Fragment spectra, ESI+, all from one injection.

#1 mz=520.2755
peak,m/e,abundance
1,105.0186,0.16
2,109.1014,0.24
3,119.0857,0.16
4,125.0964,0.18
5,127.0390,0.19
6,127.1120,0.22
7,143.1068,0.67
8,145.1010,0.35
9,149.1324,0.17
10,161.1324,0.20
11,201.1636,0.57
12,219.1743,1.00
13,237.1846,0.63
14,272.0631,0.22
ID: Likely formula C24H38O11 ([M+NH4]+, ion C24H42NO11+). RT = 5.3 min.
Fragment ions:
- m/z 237.1846 C15H25O2+
- m/z 219.1743 C15H23O+
- m/z 201.1636 C15H21+
- m/z 161.1324 C12H17+
- m/z 149.1324 C11H17+
- m/z 145.1010 C11H13+
- m/z 143.1068 C8H15O2+
- m/z 127.1120 C8H15O+
- m/z 127.0390 C6H7O3+
- m/z 125.0964 C8H13O+
- m/z 119.0857 C9H11+
- m/z 109.1014 C8H13+
- m/z 105.0186 C3H5O4+

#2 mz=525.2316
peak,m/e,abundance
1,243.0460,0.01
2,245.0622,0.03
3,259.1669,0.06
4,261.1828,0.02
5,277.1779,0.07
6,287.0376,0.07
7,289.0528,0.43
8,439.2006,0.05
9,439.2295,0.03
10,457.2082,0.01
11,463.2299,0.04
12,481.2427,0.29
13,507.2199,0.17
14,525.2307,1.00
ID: Likely formula C24H38O11 ([M+Na]+, ion C24H38NaO11+). RT = 5.3 min.
Fragment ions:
- m/z 525.2307 C24H38NaO11+ (precursor)
- m/z 507.2199 C24H36NaO10+ (H2O lost)
- m/z 481.2427 C23H38NaO9+ (CO2 lost)
- m/z 463.2299 C23H36NaO8+ (CH2O3 lost)
- m/z 439.2295 C21H36NaO8+ (C3H2O3 lost)
- m/z 289.0528 C9H14NaO9+
- m/z 287.0376 C9H12NaO9+
- m/z 277.1779 C15H26NaO3+
- m/z 261.1828 C15H26NaO2+
- m/z 259.1669 C15H24NaO2+
- m/z 245.0622 C8H14NaO7+

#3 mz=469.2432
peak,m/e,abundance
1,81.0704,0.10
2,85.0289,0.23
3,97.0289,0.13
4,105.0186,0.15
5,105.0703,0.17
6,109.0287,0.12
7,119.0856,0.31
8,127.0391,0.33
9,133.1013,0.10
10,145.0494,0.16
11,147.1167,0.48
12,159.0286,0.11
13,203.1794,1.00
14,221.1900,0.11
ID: Composition C24H37O9+; not identified further. RT = 5.3 min.
Fragment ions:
- m/z 221.1900 C15H25O+
- m/z 203.1794 C15H23+
- m/z 159.0286 C6H7O5+
- m/z 147.1167 C11H15+
- m/z 145.0494 C6H9O4+
- m/z 133.1013 C10H13+
- m/z 127.0391 C6H7O3+
- m/z 119.0856 C9H11+
- m/z 109.0287 C6H5O2+
- m/z 105.0703 C8H9+
- m/z 105.0186 C3H5O4+
- m/z 97.0289 C5H5O2+
- m/z 85.0289 C4H5O2+
- m/z 81.0704 C6H9+

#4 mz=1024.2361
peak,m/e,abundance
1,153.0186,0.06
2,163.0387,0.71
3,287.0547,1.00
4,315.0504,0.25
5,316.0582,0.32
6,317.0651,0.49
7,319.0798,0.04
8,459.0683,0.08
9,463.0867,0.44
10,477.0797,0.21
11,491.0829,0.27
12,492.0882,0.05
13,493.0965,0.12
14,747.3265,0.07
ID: Unassigned. RT = 5.3 min

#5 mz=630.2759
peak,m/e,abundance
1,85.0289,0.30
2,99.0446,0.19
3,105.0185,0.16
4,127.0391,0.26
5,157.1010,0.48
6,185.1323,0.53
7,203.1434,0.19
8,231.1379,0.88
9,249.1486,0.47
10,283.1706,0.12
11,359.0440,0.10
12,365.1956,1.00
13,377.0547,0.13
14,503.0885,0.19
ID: Likely formula C29H40O14 ([M+NH4]+, ion C29H44NO14+). RT = 5.3 min.
Fragment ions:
- m/z 365.1956 C20H29O6+
- m/z 283.1706 C19H23O2+
- m/z 249.1486 C15H21O3+
- m/z 231.1379 C15H19O2+
- m/z 203.1434 C14H19O+
- m/z 185.1323 C14H17+
- m/z 157.1010 C12H13+
- m/z 127.0391 C6H7O3+
- m/z 105.0185 C3H5O4+
- m/z 99.0446 C5H7O2+
- m/z 85.0289 C4H5O2+

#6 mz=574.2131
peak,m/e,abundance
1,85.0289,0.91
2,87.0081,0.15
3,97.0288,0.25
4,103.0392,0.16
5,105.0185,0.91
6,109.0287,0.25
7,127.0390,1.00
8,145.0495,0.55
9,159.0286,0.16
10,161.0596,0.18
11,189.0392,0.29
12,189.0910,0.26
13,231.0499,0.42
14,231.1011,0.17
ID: Likely formula C25H32O14 ([M+NH4]+, ion C25H36NO14+). RT = 5.3 min.
Fragment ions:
- m/z 231.1011 C14H15O3+
- m/z 231.0499 C9H11O7+
- m/z 189.0910 C12H13O2+
- m/z 189.0392 C7H9O6+
- m/z 161.0596 C10H9O2+
- m/z 159.0286 C6H7O5+
- m/z 145.0495 C6H9O4+
- m/z 127.0390 C6H7O3+
- m/z 109.0287 C6H5O2+
- m/z 105.0185 C3H5O4+
- m/z 103.0392 C4H7O3+
- m/z 97.0288 C5H5O2+
- m/z 87.0081 C3H3O3+
- m/z 85.0289 C4H5O2+

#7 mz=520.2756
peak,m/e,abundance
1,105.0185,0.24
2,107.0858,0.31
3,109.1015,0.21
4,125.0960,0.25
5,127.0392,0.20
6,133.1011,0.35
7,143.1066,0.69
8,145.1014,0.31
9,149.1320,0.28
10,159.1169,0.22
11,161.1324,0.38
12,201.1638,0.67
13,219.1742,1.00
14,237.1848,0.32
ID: Likely formula C24H38O11 ([M+NH4]+, ion C24H42NO11+). RT = 5.3 min.
Fragment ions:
- m/z 237.1848 C15H25O2+
- m/z 219.1742 C15H23O+
- m/z 201.1638 C15H21+
- m/z 161.1324 C12H17+
- m/z 159.1169 C12H15+
- m/z 149.1320 C11H17+
- m/z 145.1014 C11H13+
- m/z 143.1066 C8H15O2+
- m/z 133.1011 C10H13+
- m/z 127.0392 C6H7O3+
- m/z 125.0960 C8H13O+
- m/z 109.1015 C8H13+
- m/z 107.0858 C8H11+
- m/z 105.0185 C3H5O4+

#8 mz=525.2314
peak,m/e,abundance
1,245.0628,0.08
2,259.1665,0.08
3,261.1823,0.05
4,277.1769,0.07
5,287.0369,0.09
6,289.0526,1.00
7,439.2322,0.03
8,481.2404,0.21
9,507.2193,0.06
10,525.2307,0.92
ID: Likely formula C24H38O11 ([M+Na]+, ion C24H38NaO11+). RT = 5.3 min.
Fragment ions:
- m/z 525.2307 C24H38NaO11+ (precursor)
- m/z 507.2193 C24H36NaO10+ (H2O lost)
- m/z 481.2404 C23H38NaO9+ (CO2 lost)
- m/z 289.0526 C9H14NaO9+
- m/z 287.0369 C9H12NaO9+
- m/z 277.1769 C15H26NaO3+
- m/z 261.1823 C15H26NaO2+
- m/z 259.1665 C15H24NaO2+
- m/z 245.0628 C8H14NaO7+

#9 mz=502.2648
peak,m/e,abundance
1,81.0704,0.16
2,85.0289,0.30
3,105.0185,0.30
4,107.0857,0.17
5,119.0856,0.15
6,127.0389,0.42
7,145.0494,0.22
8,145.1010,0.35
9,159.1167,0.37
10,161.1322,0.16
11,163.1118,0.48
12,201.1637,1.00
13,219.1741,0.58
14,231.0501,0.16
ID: Likely formula C24H36O10 ([M+NH4]+, ion C24H40NO10+). RT = 5.3 min.
Fragment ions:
- m/z 231.0501 C9H11O7+
- m/z 219.1741 C15H23O+
- m/z 201.1637 C15H21+
- m/z 163.1118 C11H15O+
- m/z 161.1322 C12H17+
- m/z 159.1167 C12H15+
- m/z 145.1010 C11H13+
- m/z 145.0494 C6H9O4+
- m/z 127.0389 C6H7O3+
- m/z 119.0856 C9H11+
- m/z 107.0857 C8H11+
- m/z 105.0185 C3H5O4+
- m/z 85.0289 C4H5O2+
- m/z 81.0704 C6H9+

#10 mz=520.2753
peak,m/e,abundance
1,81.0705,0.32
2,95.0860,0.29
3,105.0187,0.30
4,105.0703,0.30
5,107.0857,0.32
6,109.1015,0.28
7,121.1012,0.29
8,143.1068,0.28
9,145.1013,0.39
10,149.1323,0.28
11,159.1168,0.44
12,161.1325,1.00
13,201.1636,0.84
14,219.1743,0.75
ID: Likely formula C24H38O11 ([M+NH4]+, ion C24H42NO11+). RT = 5.3 min.
Fragment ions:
- m/z 219.1743 C15H23O+
- m/z 201.1636 C15H21+
- m/z 161.1325 C12H17+
- m/z 159.1168 C12H15+
- m/z 149.1323 C11H17+
- m/z 145.1013 C11H13+
- m/z 143.1068 C8H15O2+
- m/z 121.1012 C9H13+
- m/z 109.1015 C8H13+
- m/z 107.0857 C8H11+
- m/z 105.0703 C8H9+
- m/z 105.0187 C3H5O4+
- m/z 95.0860 C7H11+
- m/z 81.0705 C6H9+

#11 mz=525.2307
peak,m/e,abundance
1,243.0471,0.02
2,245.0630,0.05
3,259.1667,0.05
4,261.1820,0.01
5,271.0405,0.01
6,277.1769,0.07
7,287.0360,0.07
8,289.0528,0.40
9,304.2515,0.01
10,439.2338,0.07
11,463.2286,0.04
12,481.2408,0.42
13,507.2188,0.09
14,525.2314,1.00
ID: Likely formula C24H38O11 ([M+Na]+, ion C24H38NaO11+). RT = 5.3 min.
Fragment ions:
- m/z 525.2314 C24H38NaO11+ (precursor)
- m/z 507.2188 C24H36NaO10+ (H2O lost)
- m/z 481.2408 C23H38NaO9+ (CO2 lost)
- m/z 463.2286 C23H36NaO8+ (CH2O3 lost)
- m/z 439.2338 C23H35O8+ (CH3NaO3 lost)
- m/z 289.0528 C9H14NaO9+
- m/z 277.1769 C15H26NaO3+
- m/z 259.1667 C15H24NaO2+
- m/z 245.0630 C8H14NaO7+

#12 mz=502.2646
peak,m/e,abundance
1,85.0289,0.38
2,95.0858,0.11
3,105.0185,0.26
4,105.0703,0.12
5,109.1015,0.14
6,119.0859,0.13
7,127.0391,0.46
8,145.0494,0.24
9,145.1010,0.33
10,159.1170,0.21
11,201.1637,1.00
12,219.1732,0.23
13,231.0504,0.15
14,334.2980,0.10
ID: Likely formula C24H36O10 ([M+NH4]+, ion C24H40NO10+). RT = 5.3 min.
Fragment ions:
- m/z 231.0504 C9H11O7+
- m/z 201.1637 C15H21+
- m/z 159.1170 C12H15+
- m/z 145.1010 C11H13+
- m/z 145.0494 C6H9O4+
- m/z 127.0391 C6H7O3+
- m/z 119.0859 C9H11+
- m/z 109.1015 C8H13+
- m/z 105.0703 C8H9+
- m/z 105.0185 C3H5O4+
- m/z 95.0858 C7H11+
- m/z 85.0289 C4H5O2+

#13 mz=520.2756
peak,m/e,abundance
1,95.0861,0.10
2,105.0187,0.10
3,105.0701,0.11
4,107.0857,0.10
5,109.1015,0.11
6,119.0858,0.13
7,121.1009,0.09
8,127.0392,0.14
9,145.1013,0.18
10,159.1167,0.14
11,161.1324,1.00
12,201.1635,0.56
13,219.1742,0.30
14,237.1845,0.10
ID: Likely formula C24H38O11 ([M+NH4]+, ion C24H42NO11+). RT = 5.4 min.
Fragment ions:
- m/z 237.1845 C15H25O2+
- m/z 219.1742 C15H23O+
- m/z 201.1635 C15H21+
- m/z 161.1324 C12H17+
- m/z 159.1167 C12H15+
- m/z 145.1013 C11H13+
- m/z 127.0392 C6H7O3+
- m/z 121.1009 C9H13+
- m/z 119.0858 C9H11+
- m/z 109.1015 C8H13+
- m/z 107.0857 C8H11+
- m/z 105.0701 C8H9+
- m/z 105.0187 C3H5O4+
- m/z 95.0861 C7H11+

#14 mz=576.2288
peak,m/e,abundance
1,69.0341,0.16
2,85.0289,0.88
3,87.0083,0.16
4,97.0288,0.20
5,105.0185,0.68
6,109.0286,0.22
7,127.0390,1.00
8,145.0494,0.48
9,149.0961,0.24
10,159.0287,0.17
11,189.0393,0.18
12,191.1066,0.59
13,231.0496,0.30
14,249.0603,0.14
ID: Likely formula C25H34O14 ([M+NH4]+, ion C25H38NO14+). RT = 5.4 min.
Fragment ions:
- m/z 249.0603 C9H13O8+
- m/z 231.0496 C9H11O7+
- m/z 191.1066 C12H15O2+
- m/z 189.0393 C7H9O6+
- m/z 159.0287 C6H7O5+
- m/z 149.0961 C10H13O+
- m/z 145.0494 C6H9O4+
- m/z 127.0390 C6H7O3+
- m/z 109.0286 C6H5O2+
- m/z 105.0185 C3H5O4+
- m/z 97.0288 C5H5O2+
- m/z 87.0083 C3H3O3+
- m/z 85.0289 C4H5O2+
- m/z 69.0341 C4H5O+

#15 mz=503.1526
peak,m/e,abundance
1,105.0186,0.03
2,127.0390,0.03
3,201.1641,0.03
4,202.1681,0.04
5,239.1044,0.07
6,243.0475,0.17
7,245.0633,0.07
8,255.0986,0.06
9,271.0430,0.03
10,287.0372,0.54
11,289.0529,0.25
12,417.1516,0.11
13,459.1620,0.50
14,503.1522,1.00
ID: Likely formula C23H28O11 ([M+Na]+, ion C23H28NaO11+). RT = 5.4 min.
Fragment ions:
- m/z 503.1522 C23H28NaO11+ (precursor)
- m/z 459.1620 C22H28NaO9+ (CO2 lost)
- m/z 417.1516 C20H26NaO8+ (C3H2O3 lost)
- m/z 289.0529 C9H14NaO9+
- m/z 287.0372 C9H12NaO9+
- m/z 271.0430 C9H12NaO8+
- m/z 255.0986 C14H16NaO3+
- m/z 245.0633 C8H14NaO7+
- m/z 243.0475 C8H12NaO7+
- m/z 239.1044 C14H16NaO2+
- m/z 201.1641 C15H21+
- m/z 127.0390 C6H7O3+
- m/z 105.0186 C3H5O4+

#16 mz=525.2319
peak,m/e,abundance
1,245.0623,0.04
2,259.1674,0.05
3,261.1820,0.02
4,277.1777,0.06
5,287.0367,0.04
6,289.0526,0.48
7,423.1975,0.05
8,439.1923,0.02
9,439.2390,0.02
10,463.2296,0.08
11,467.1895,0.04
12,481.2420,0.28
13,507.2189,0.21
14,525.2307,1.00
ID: Likely formula C24H38O11 ([M+Na]+, ion C24H38NaO11+). RT = 5.4 min.
Fragment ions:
- m/z 525.2307 C24H38NaO11+ (precursor)
- m/z 507.2189 C24H36NaO10+ (H2O lost)
- m/z 481.2420 C23H38NaO9+ (CO2 lost)
- m/z 463.2296 C23H36NaO8+ (CH2O3 lost)
- m/z 423.1975 C20H32NaO8+
- m/z 289.0526 C9H14NaO9+
- m/z 287.0367 C9H12NaO9+
- m/z 277.1777 C15H26NaO3+
- m/z 259.1674 C15H24NaO2+
- m/z 245.0623 C8H14NaO7+

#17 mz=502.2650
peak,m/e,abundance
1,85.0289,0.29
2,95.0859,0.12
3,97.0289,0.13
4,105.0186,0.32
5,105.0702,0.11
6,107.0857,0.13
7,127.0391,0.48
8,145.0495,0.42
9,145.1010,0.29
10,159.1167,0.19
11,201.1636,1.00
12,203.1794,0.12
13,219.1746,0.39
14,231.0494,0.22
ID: Likely formula C24H36O10 ([M+NH4]+, ion C24H40NO10+). RT = 5.4 min.
Fragment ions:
- m/z 231.0494 C9H11O7+
- m/z 219.1746 C15H23O+
- m/z 203.1794 C15H23+
- m/z 201.1636 C15H21+
- m/z 159.1167 C12H15+
- m/z 145.1010 C11H13+
- m/z 145.0495 C6H9O4+
- m/z 127.0391 C6H7O3+
- m/z 107.0857 C8H11+
- m/z 105.0702 C8H9+
- m/z 105.0186 C3H5O4+
- m/z 97.0289 C5H5O2+
- m/z 95.0859 C7H11+
- m/z 85.0289 C4H5O2+

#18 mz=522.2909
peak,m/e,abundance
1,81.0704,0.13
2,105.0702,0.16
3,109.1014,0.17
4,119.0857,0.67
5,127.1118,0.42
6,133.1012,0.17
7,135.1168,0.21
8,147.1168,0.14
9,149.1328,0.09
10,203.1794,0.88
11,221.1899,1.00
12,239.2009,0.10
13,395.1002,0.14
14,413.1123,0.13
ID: Likely formula C24H40O11 ([M+NH4]+, ion C24H44NO11+). RT = 5.4 min.
Fragment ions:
- m/z 239.2009 C15H27O2+
- m/z 221.1899 C15H25O+
- m/z 203.1794 C15H23+
- m/z 149.1328 C11H17+
- m/z 147.1168 C11H15+
- m/z 135.1168 C10H15+
- m/z 133.1012 C10H13+
- m/z 127.1118 C8H15O+
- m/z 119.0857 C9H11+
- m/z 109.1014 C8H13+
- m/z 105.0702 C8H9+
- m/z 81.0704 C6H9+

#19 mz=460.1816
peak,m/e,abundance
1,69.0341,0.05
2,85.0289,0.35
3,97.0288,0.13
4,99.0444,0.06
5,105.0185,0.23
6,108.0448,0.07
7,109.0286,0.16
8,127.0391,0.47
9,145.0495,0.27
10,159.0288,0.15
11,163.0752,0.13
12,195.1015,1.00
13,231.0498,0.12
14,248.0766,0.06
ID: Likely formula C20H26O11 ([M+NH4]+, ion C20H30NO11+). RT = 5.4 min.
Structure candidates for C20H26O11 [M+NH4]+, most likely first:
- C=CCc1cc(OC)c(OC2OC(COC(=O)CC(=O)O)C(O)C(O)C2O)c(OC)c1 (in silico) 0.11
- not listed 0.89
Fragment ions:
- m/z 248.0766 C9H14NO7+
- m/z 231.0498 C9H11O7+
- m/z 195.1015 C11H15O3+
- m/z 163.0752 C10H11O2+
- m/z 159.0288 C6H7O5+
- m/z 145.0495 C6H9O4+
- m/z 127.0391 C6H7O3+
- m/z 109.0286 C6H5O2+
- m/z 105.0185 C3H5O4+
- m/z 99.0444 C5H7O2+
- m/z 97.0288 C5H5O2+
- m/z 85.0289 C4H5O2+
- m/z 69.0341 C4H5O+

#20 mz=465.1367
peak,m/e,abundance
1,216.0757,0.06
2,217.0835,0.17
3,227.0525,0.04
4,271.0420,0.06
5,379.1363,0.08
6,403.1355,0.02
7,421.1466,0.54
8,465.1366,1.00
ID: Likely formula C20H26O11 ([M+Na]+, ion C20H26NaO11+). RT = 5.4 min.
Structure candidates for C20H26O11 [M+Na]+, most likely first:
- CC=Cc1cc(OC)c(OC2OC(COC(=O)CC(=O)O)C(O)C(O)C2O)c(OC)c1 (in silico) 0.18
- not listed 0.82
Fragment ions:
- m/z 465.1366 C20H26NaO11+ (precursor)
- m/z 421.1466 C19H26NaO9+ (CO2 lost)
- m/z 379.1363 C17H24NaO8+ (C3H2O3 lost)
- m/z 271.0420 C9H12NaO8+
- m/z 227.0525 C8H12NaO6+
- m/z 217.0835 C11H14NaO3+
- m/z 216.0757 C11H13NaO3+•

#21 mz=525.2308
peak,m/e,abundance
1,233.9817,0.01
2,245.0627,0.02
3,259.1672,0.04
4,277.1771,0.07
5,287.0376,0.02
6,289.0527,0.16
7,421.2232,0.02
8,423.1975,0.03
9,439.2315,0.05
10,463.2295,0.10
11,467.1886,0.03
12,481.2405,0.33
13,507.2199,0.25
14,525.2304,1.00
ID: Likely formula C24H38O11 ([M+Na]+, ion C24H38NaO11+). RT = 5.4 min.
Fragment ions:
- m/z 525.2304 C24H38NaO11+ (precursor)
- m/z 507.2199 C24H36NaO10+ (H2O lost)
- m/z 481.2405 C23H38NaO9+ (CO2 lost)
- m/z 467.1886 C21H32NaO10+ (C3H6O lost)
- m/z 463.2295 C23H36NaO8+ (CH2O3 lost)
- m/z 439.2315 C21H36NaO8+ (C3H2O3 lost)
- m/z 423.1975 C20H32NaO8+
- m/z 421.2232 C23H33O7+
- m/z 289.0527 C9H14NaO9+
- m/z 287.0376 C9H12NaO9+
- m/z 277.1771 C15H26NaO3+
- m/z 259.1672 C15H24NaO2+
- m/z 245.0627 C8H14NaO7+

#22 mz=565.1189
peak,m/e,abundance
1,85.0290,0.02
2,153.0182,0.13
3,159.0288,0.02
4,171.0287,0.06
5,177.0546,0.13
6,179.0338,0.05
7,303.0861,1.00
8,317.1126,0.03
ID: Composition C25H25O15+; not identified further. Likely class: Flavonoids. RT = 5.4 min.
Fragment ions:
- m/z 303.0861 C16H15O6+
- m/z 179.0338 C9H7O4+
- m/z 177.0546 C10H9O3+
- m/z 171.0287 C7H7O5+
- m/z 153.0182 C7H5O4+

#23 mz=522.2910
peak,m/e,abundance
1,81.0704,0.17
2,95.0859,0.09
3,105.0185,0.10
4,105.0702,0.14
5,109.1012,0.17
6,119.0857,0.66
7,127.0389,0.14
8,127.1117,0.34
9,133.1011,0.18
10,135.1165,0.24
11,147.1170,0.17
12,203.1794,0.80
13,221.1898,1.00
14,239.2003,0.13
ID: Likely formula C24H40O11 ([M+NH4]+, ion C24H44NO11+). RT = 5.4 min.
Fragment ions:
- m/z 239.2003 C15H27O2+
- m/z 221.1898 C15H25O+
- m/z 203.1794 C15H23+
- m/z 147.1170 C11H15+
- m/z 135.1165 C10H15+
- m/z 133.1011 C10H13+
- m/z 127.1117 C8H15O+
- m/z 127.0389 C6H7O3+
- m/z 119.0857 C9H11+
- m/z 109.1012 C8H13+
- m/z 105.0702 C8H9+
- m/z 105.0185 C3H5O4+
- m/z 95.0859 C7H11+
- m/z 81.0704 C6H9+

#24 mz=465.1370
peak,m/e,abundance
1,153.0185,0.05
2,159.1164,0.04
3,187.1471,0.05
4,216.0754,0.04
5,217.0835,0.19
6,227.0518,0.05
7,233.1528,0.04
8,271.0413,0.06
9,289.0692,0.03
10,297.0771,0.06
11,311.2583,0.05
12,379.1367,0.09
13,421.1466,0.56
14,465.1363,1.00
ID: Likely formula C20H26O11 ([M+Na]+, ion C20H26NaO11+). RT = 5.4 min.
Structure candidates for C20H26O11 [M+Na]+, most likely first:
- CC=Cc1cc(OC)c(OC2OC(COC(=O)CC(=O)O)C(O)C(O)C2O)c(OC)c1 (in silico) 0.18
- not listed 0.82
Fragment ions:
- m/z 465.1363 C20H26NaO11+ (precursor)
- m/z 421.1466 C19H26NaO9+ (CO2 lost)
- m/z 379.1367 C17H24NaO8+ (C3H2O3 lost)
- m/z 297.0771 C17H13O5+
- m/z 289.0692 C13H14NaO6+
- m/z 233.1528 C15H21O2+
- m/z 227.0518 C8H12NaO6+
- m/z 217.0835 C11H14NaO3+
- m/z 159.1164 C12H15+
- m/z 153.0185 C7H5O4+

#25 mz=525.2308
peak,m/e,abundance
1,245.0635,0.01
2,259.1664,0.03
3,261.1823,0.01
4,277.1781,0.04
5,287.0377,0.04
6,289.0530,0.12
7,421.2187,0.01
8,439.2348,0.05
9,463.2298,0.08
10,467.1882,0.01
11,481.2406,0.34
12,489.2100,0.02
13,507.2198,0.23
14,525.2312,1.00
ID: Likely formula C24H38O11 ([M+Na]+, ion C24H38NaO11+). RT = 5.4 min.
Fragment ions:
- m/z 525.2312 C24H38NaO11+ (precursor)
- m/z 507.2198 C24H36NaO10+ (H2O lost)
- m/z 481.2406 C23H38NaO9+ (CO2 lost)
- m/z 463.2298 C23H36NaO8+ (CH2O3 lost)
- m/z 439.2348 C23H35O8+ (CH3NaO3 lost)
- m/z 289.0530 C9H14NaO9+
- m/z 287.0377 C9H12NaO9+
- m/z 277.1781 C15H26NaO3+
- m/z 259.1664 C15H24NaO2+
- m/z 245.0635 C8H14NaO7+

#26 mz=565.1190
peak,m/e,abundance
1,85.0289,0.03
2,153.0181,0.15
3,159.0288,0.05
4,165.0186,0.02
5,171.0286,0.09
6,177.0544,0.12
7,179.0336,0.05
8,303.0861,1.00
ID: Composition C25H25O15+; not identified further. Likely class: Flavonoids. RT = 5.4 min.
Fragment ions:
- m/z 303.0861 C16H15O6+
- m/z 179.0336 C9H7O4+
- m/z 177.0544 C10H9O3+
- m/z 171.0286 C7H7O5+
- m/z 159.0288 C6H7O5+
- m/z 153.0181 C7H5O4+

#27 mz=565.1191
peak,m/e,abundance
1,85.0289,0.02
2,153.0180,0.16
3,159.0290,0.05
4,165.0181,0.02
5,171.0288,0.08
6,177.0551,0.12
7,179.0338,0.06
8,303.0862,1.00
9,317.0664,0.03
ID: Composition C25H25O15+; not identified further. RT = 5.4 min.
Fragment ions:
- m/z 303.0862 C16H15O6+
- m/z 179.0338 C9H7O4+
- m/z 177.0551 C10H9O3+
- m/z 171.0288 C7H7O5+
- m/z 159.0290 C6H7O5+
- m/z 153.0180 C7H5O4+

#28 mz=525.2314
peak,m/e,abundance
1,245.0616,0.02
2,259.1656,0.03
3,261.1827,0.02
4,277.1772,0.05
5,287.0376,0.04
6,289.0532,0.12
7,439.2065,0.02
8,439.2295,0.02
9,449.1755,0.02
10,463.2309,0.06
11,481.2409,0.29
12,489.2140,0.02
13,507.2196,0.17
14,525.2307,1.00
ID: Likely formula C24H38O11 ([M+Na]+, ion C24H38NaO11+). RT = 5.4 min.
Fragment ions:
- m/z 525.2307 C24H38NaO11+ (precursor)
- m/z 507.2196 C24H36NaO10+ (H2O lost)
- m/z 481.2409 C23H38NaO9+ (CO2 lost)
- m/z 463.2309 C23H36NaO8+ (CH2O3 lost)
- m/z 439.2295 C21H36NaO8+ (C3H2O3 lost)
- m/z 289.0532 C9H14NaO9+
- m/z 287.0376 C9H12NaO9+
- m/z 277.1772 C15H26NaO3+
- m/z 261.1827 C15H26NaO2+

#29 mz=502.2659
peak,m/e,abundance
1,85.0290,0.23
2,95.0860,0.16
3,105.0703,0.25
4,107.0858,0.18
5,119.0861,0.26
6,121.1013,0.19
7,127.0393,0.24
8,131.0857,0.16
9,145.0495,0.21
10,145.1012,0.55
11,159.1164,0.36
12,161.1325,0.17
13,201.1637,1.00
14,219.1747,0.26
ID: Likely formula C24H36O10 ([M+NH4]+, ion C24H40NO10+). Likely class: Prenol lipids. RT = 5.4 min.
Fragment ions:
- m/z 219.1747 C15H23O+
- m/z 201.1637 C15H21+
- m/z 161.1325 C12H17+
- m/z 159.1164 C12H15+
- m/z 145.1012 C11H13+
- m/z 145.0495 C6H9O4+
- m/z 131.0857 C10H11+
- m/z 127.0393 C6H7O3+
- m/z 121.1013 C9H13+
- m/z 119.0861 C9H11+
- m/z 107.0858 C8H11+
- m/z 105.0703 C8H9+
- m/z 95.0860 C7H11+
- m/z 85.0290 C4H5O2+

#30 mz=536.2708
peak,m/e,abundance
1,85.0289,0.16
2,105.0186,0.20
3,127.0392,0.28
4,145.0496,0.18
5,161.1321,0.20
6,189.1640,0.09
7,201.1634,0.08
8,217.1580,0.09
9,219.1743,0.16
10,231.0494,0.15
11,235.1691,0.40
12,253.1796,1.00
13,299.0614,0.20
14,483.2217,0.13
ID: Likely formula C24H38O12 ([M+NH4]+, ion C24H42NO12+). RT = 5.4 min.
Fragment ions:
- m/z 483.2217 C24H35O10+ (2 H2O + NH3 lost)
- m/z 299.0614 C9H15O11+
- m/z 253.1796 C15H25O3+
- m/z 235.1691 C15H23O2+
- m/z 231.0494 C9H11O7+
- m/z 219.1743 C15H23O+
- m/z 217.1580 C15H21O+
- m/z 201.1634 C15H21+
- m/z 189.1640 C14H21+
- m/z 161.1321 C12H17+
- m/z 145.0496 C6H9O4+
- m/z 127.0392 C6H7O3+
- m/z 105.0186 C3H5O4+
- m/z 85.0289 C4H5O2+

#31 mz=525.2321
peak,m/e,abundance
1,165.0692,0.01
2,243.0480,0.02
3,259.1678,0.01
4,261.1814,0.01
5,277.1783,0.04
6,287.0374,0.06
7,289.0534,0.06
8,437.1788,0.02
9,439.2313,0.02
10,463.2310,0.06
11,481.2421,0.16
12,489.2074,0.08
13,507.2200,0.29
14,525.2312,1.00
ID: Likely formula C24H38O11 ([M+Na]+, ion C24H38NaO11+). RT = 5.5 min.
Fragment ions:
- m/z 525.2312 C24H38NaO11+ (precursor)
- m/z 507.2200 C24H36NaO10+ (H2O lost)
- m/z 481.2421 C23H38NaO9+ (CO2 lost)
- m/z 463.2310 C23H36NaO8+ (CH2O3 lost)
- m/z 439.2313 C21H36NaO8+ (C3H2O3 lost)
- m/z 289.0534 C9H14NaO9+
- m/z 287.0374 C9H12NaO9+
- m/z 277.1783 C15H26NaO3+
- m/z 261.1814 C15H26NaO2+
- m/z 259.1678 C15H24NaO2+
- m/z 243.0480 C8H12NaO7+

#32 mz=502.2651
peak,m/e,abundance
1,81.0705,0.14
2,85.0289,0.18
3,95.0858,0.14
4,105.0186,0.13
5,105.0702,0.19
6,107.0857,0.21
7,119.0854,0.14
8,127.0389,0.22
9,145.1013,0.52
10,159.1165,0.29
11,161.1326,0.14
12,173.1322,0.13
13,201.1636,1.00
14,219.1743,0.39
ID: Likely formula C24H36O10 ([M+NH4]+, ion C24H40NO10+). RT = 5.5 min.
Fragment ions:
- m/z 219.1743 C15H23O+
- m/z 201.1636 C15H21+
- m/z 173.1322 C13H17+
- m/z 161.1326 C12H17+
- m/z 159.1165 C12H15+
- m/z 145.1013 C11H13+
- m/z 127.0389 C6H7O3+
- m/z 119.0854 C9H11+
- m/z 107.0857 C8H11+
- m/z 105.0702 C8H9+
- m/z 105.0186 C3H5O4+
- m/z 95.0858 C7H11+
- m/z 85.0289 C4H5O2+
- m/z 81.0705 C6H9+

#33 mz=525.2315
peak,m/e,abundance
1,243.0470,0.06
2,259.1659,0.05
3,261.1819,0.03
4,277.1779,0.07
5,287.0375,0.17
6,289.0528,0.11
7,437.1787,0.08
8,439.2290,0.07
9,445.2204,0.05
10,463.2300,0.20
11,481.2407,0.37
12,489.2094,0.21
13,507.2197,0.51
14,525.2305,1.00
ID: Likely formula C24H38O11 ([M+Na]+, ion C24H38NaO11+). RT = 5.5 min.
Fragment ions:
- m/z 525.2305 C24H38NaO11+ (precursor)
- m/z 507.2197 C24H36NaO10+ (H2O lost)
- m/z 481.2407 C23H38NaO9+ (CO2 lost)
- m/z 463.2300 C23H36NaO8+ (CH2O3 lost)
- m/z 445.2204 C23H34NaO7+ (CH4O4 lost)
- m/z 439.2290 C21H36NaO8+ (C3H2O3 lost)
- m/z 437.1787 C20H30NaO9+ (C4H8O2 lost)
- m/z 289.0528 C9H14NaO9+
- m/z 287.0375 C9H12NaO9+
- m/z 277.1779 C15H26NaO3+
- m/z 261.1819 C15H26NaO2+
- m/z 259.1659 C15H24NaO2+
- m/z 243.0470 C8H12NaO7+

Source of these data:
Sample origin: Tanacetum parthenium
Mass spectrometer: Orbitrap Fusion
Setting: botanical garden, adult live plants
Material: flower
Study: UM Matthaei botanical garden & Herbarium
Keywords: Plant peptides
